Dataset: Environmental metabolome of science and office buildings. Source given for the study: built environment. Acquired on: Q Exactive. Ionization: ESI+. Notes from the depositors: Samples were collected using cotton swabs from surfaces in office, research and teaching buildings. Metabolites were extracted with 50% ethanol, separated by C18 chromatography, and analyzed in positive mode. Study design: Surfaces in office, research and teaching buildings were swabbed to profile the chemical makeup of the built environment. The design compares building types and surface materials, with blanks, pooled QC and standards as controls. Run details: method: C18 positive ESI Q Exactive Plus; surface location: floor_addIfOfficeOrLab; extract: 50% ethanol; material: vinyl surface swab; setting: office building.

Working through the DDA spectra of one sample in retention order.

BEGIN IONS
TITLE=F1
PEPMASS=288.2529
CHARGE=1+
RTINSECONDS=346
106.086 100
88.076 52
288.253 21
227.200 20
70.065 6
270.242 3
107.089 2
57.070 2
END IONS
[M+H]+, C16H33NO3, CCCCCCCCCCCC(=O)N(CCO)CCO, Lauryl diethanolamide [level 2] Chain, branch and double-bond positions are not determined.
Peaks:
57.070: C4H9+
70.065: C4H8N+
88.076: C4H10NO+
106.086: C4H12NO2+
227.200: C14H27O2+ loss of C2H7NO
270.242: C16H32NO2+ loss of H2O
288.253: C16H34NO3+ (precursor)

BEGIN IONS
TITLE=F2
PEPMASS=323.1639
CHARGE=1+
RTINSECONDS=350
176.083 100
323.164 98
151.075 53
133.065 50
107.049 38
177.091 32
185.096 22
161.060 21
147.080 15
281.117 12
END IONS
Best ion formula, uncertain: C21H23O3+. Another ion of the same compound would help confirm this.
Peaks:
107.049: C7H7O+
133.065: C9H9O+
147.080: C10H11O+
151.075: C9H11O2+
161.060: C10H9O2+
176.083: C11H12O2+•
177.091: C11H13O2+
185.096: C13H13O+
281.117: C18H17O3+ loss of C3H6
323.164: C21H23O3+ (precursor)

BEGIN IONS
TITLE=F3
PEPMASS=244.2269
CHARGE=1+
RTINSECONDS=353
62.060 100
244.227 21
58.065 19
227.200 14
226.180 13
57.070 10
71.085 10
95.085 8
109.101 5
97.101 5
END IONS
Level 3: NAE 12:0 | C14H29NO2 | [M+H]+.
Peaks:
57.070: C4H9+
58.065: C3H8N+
62.060: C2H8NO+
71.085: C5H11+
95.085: C7H11+
97.101: C7H13+
109.101: C8H13+
227.200: C14H27O2+ loss of NH3
244.227: C14H30NO2+ (precursor)

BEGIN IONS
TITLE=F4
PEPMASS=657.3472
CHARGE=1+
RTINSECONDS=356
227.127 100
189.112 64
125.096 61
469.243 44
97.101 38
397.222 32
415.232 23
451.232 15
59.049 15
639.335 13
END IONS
The ion is C33H53O13+. Class: Carboxylic acids and derivatives.
Peaks:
59.049: C3H7O+
97.101: C7H13+
125.096: C8H13O+
189.112: C9H17O4+
227.127: C12H19O4+
397.222: C21H33O7+
415.232: C21H35O8+
451.232: C24H35O8+
469.243: C24H37O9+
639.335: C33H51O12+ loss of H2O

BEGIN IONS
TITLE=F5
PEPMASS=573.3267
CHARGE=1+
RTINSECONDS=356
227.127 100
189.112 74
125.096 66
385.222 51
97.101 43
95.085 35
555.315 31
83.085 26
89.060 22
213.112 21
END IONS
Precursor ion composition C29H49O11+; no structure assigned.
Peaks:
83.085: C6H11+
89.060: C4H9O2+
95.085: C7H11+
97.101: C7H13+
125.096: C8H13O+
189.112: C9H17O4+
213.112: C11H17O4+
227.127: C12H19O4+
385.222: C20H33O7+
555.315: C29H47O10+ loss of H2O
